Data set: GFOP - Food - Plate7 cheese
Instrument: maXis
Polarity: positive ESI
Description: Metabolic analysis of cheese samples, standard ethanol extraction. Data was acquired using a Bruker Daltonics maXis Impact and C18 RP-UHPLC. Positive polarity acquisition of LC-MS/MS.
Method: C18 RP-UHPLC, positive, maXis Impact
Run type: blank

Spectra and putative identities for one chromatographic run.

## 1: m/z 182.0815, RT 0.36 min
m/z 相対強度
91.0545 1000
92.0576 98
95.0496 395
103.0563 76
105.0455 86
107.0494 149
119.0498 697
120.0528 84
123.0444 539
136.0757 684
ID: [M+H]+, C9H11NO3, NC(Cc1ccc(O)cc1)C(=O)O, Tyrosine [level 2].
Peaks:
  136.0757 = C8H10NO+ tyrosine immonium
  123.0444 = C7H7O2+ (C2H5NO lost)
  119.0498 = C8H7O+ (CH5NO2 lost)
  107.0494 = C7H7O+ hydroxybenzyl
  95.0496 = C6H7O+ (C3H5NO2 lost)
  91.0545 = C7H7+ benzyl/tropylium

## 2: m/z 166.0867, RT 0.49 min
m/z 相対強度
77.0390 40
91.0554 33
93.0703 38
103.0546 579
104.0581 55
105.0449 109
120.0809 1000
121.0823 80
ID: Level 2: Phenylalanine | C9H11NO2 | [M+H]+ | NC(Cc1ccccc1)C(=O)O.
Peaks:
  120.0809 = C8H10N+ phenylalanine immonium
  103.0546 = C8H7+ (CH5NO2 lost)
  93.0703 = C7H9+ (C2H3NO2 lost)
  91.0554 = C7H7+ benzyl/tropylium

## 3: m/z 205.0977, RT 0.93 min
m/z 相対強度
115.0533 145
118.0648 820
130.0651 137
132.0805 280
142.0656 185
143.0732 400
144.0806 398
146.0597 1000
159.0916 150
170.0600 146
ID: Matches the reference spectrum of Tryptophan. Formula C11H12N2O2, ion [M+H]+, structure NC(Cc1c[nH]c2ccccc12)C(=O)O.
Peaks:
  170.0600 = C11H8NO+ (H2O + NH3 lost)
  159.0916 = C10H11N2+ tryptophan immonium
  146.0597 = C9H8NO+ (C2H5NO lost)
  144.0806 = C10H10N+ (CH3NO2 lost)
  143.0732 = C10H9N+•
  142.0656 = C10H8N+ (CH5NO2 lost)
  132.0805 = C9H10N+ (C2H3NO2 lost)
  130.0651 = C9H8N+ indolylmethyl (quinolinium)
  118.0648 = C8H8N+ (C3H5NO2 lost)

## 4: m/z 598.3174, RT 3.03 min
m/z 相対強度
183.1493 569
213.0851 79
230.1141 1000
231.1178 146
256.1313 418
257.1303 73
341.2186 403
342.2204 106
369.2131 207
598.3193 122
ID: C26H44N7O9+; most likely C26H43N7O9 as [M+H]+. No structure assigned.
Ranked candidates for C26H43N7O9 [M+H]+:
  CCC(C)C(NC(=O)C1CCCN1C(=O)CNC(=O)C(N)C(C)O)C(=O)N1CCCC1C(=O)NC(CC(N)=O)C(=O)O (in silico), p=15%
  other, p=85%
Peaks:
  598.3193 = C26H44N7O9+ (precursor)
  257.1303 = C15H17N2O2+
  256.1313 = C12H14N7+
  183.1493 = C10H19N2O+

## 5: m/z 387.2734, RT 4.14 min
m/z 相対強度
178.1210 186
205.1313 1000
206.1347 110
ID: The ion is C20H36N4NaO2+.
Peaks:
  205.1313 = C10H18N2NaO+ (C10H18N2O lost)
  178.1210 = C9H17NNaO+

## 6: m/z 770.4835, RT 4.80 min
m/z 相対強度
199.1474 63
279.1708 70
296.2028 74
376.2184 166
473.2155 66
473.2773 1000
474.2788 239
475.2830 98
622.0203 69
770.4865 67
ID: C40H64N7O8+; most likely C40H63N7O8 as [M+H]+. No structure assigned.
Ranked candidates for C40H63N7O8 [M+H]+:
  CC(C)CC(NC(=O)C(Cc1ccccc1)NC(=O)C1CCCN1C(=O)C1CCCN1C(=O)C(NC(=O)C(NC(=O)C(N)C(C)C)C(C)C)C(C)C)C(=O)O (in silico), p=15%
  other, p=85%
Peaks:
  770.4865 = C40H64N7O8+ (precursor)
  473.2773 = C25H37N4O5+
  376.2184 = C15H30N5O6+
  296.2028 = C20H26NO+
  279.1708 = C15H23N2O3+
  199.1474 = C15H19+

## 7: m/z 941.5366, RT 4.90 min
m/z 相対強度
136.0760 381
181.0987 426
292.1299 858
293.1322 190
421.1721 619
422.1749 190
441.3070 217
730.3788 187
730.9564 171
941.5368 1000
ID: No confident match or formula.

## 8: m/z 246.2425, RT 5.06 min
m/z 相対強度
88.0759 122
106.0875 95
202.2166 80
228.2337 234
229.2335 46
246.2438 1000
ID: The ion is C14H32NO2+.
Peaks:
  246.2438 = C14H32NO2+ (precursor)
  228.2337 = C14H30NO+ (H2O lost)
  202.2166 = C12H28NO+ (C2H4O lost)

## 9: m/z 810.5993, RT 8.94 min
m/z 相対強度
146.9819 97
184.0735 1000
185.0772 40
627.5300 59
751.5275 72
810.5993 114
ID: The ion is C44H86NNaO8P+.
Peaks:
  810.5993 = C44H86NNaO8P+ (precursor)
  751.5275 = C41H77NaO8P+ (C3H9N lost)
  146.9819 = C2H5NaO4P+

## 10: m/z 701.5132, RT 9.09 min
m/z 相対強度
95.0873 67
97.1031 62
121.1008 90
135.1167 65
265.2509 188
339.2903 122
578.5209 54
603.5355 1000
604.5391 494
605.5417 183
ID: C39H74O8P+; most likely C39H73O8P as [M+H]+. No structure assigned. Likely class: Glycerophospholipids.
Peaks:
  603.5355 = C39H71O4+ (H3PO4 lost)
  339.2903 = C21H39O3+
  135.1167 = C10H15+
  121.1008 = C9H13+

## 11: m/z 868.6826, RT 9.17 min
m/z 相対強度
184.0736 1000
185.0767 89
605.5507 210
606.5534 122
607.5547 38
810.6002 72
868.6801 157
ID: Fragments are those of a phosphatidylcholine. Mass fits PC 42:3, C50H94NO8P, as [M+H]+.
Peaks:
  868.6801 = C50H95NO8P+ (precursor)
  810.6002 = C46H85NO8P+ (C4H10 lost)
  605.5507 = C39H73O4+
  184.0736 = C5H15NO4P+

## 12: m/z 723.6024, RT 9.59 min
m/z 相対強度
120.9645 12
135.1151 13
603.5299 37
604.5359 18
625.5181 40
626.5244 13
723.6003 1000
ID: Unknown.

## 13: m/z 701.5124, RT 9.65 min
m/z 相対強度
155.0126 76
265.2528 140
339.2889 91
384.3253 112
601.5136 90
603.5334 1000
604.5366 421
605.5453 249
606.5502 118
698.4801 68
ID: C39H74O8P+; most likely C39H73O8P as [M+H]+. No structure assigned. Likely class: Glycerophospholipids.
Peaks:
  603.5334 = C39H71O4+ (H3PO4 lost)
  339.2889 = C21H39O3+
  265.2528 = C18H33O+

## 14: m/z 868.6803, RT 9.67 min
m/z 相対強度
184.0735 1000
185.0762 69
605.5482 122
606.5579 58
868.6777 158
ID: phosphatidylcholine; PC 42:3; C50H94NO8P; [M+H]+. Only the total of carbons and double bonds is known.
Peaks:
  868.6777 = C50H95NO8P+ (precursor)
  606.5579 = C35H77NO4P+
  605.5482 = C39H73O4+
  184.0735 = C5H15NO4P+

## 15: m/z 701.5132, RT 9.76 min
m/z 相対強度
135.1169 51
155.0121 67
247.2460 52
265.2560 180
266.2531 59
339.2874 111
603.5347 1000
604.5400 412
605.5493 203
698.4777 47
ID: C39H74O8P+; most likely C39H73O8P as [M+H]+. No structure assigned. Likely class: Glycerophospholipids.
Peaks:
  605.5493 = C39H73O4+ (HO4P lost)
  603.5347 = C39H71O4+ (H3PO4 lost)
  135.1169 = C10H15+

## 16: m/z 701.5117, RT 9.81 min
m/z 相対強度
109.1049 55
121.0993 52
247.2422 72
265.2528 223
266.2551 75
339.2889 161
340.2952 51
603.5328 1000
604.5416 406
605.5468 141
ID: C39H74O8P+; most likely C39H73O8P as [M+H]+. No structure assigned. Likely class: Glycerophospholipids.
Peaks:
  604.5416 = C39H72O4+•
  603.5328 = C39H71O4+ (H3PO4 lost)
  339.2889 = C21H39O3+
  265.2528 = C18H33O+
  247.2422 = C18H31+

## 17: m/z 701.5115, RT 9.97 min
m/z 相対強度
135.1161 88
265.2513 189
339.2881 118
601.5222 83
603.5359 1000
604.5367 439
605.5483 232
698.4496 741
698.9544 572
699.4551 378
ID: No confident match or formula.

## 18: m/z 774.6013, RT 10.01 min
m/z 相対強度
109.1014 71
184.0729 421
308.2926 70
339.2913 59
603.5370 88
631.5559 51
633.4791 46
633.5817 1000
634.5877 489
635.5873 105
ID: The ion is C43H85NO8P+. Likely class: Glycerophospholipids.
Peaks:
  633.5817 = C41H77O4+ (C2H8NO4P lost)
  603.5370 = C39H71O4+ (C4H14NO4P lost)
  339.2913 = C21H39O3+
  184.0729 = C5H15NO4P+
  109.1014 = C8H13+

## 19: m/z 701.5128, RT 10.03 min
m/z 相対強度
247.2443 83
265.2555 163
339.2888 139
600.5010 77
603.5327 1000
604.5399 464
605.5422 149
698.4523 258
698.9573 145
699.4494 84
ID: C39H74O8P+; most likely C39H73O8P as [M+H]+. No structure assigned.
Peaks:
  604.5399 = C39H72O4+•
  603.5327 = C39H71O4+ (H3PO4 lost)
  339.2888 = C21H39O3+

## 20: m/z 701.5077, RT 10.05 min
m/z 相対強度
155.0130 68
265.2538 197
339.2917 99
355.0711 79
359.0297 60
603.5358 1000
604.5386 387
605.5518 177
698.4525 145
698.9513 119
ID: C39H74O8P+; most likely C39H73O8P as [M+H]+. No structure assigned. Likely class: Glycerophospholipids.
Peaks:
  605.5518 = C39H73O4+ (HO4P lost)
  603.5358 = C39H71O4+ (H3PO4 lost)
  339.2917 = C21H39O3+
  265.2538 = C18H33O+

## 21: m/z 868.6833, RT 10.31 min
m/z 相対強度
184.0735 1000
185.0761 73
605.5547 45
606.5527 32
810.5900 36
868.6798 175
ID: Level 3: PC 42:3 | C50H94NO8P | [M+H]+.
Peaks:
  868.6798 = C50H95NO8P+ (precursor)
  605.5547 = C39H73O4+
  184.0735 = C5H15NO4P+

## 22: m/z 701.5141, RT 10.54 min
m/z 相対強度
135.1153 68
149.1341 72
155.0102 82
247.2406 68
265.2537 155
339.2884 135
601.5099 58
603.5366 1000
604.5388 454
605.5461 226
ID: C39H74O8P+; most likely C39H73O8P as [M+H]+. No structure assigned. Likely class: Glycerophospholipids.
Peaks:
  603.5366 = C39H71O4+ (H3PO4 lost)
  339.2884 = C21H39O3+
  265.2537 = C18H33O+
  155.0102 = C3H8O5P+

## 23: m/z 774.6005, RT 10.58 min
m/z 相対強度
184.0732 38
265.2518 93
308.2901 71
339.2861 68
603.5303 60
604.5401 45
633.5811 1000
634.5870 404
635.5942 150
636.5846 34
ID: PE 38:1, C43H84NO8P, [M+H]+; phosphatidylethanolamine by its class-specific fragments. Sum composition; the individual chains are not resolved.
Peaks:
  633.5811 = C41H77O4+ (C2H8NO4P lost)
  265.2518 = C18H33O+

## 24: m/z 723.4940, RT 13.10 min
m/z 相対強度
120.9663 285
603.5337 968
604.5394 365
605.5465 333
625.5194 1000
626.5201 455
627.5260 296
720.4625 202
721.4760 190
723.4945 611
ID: C39H73NaO8P+; most likely C39H73O8P as [M+Na]+. No structure assigned.
Peaks:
  723.4945 = C39H73NaO8P+ (precursor)
  625.5194 = C39H70NaO4+ (H3PO4 lost)
  603.5337 = C37H72NaO4+ (C2HO4P lost)
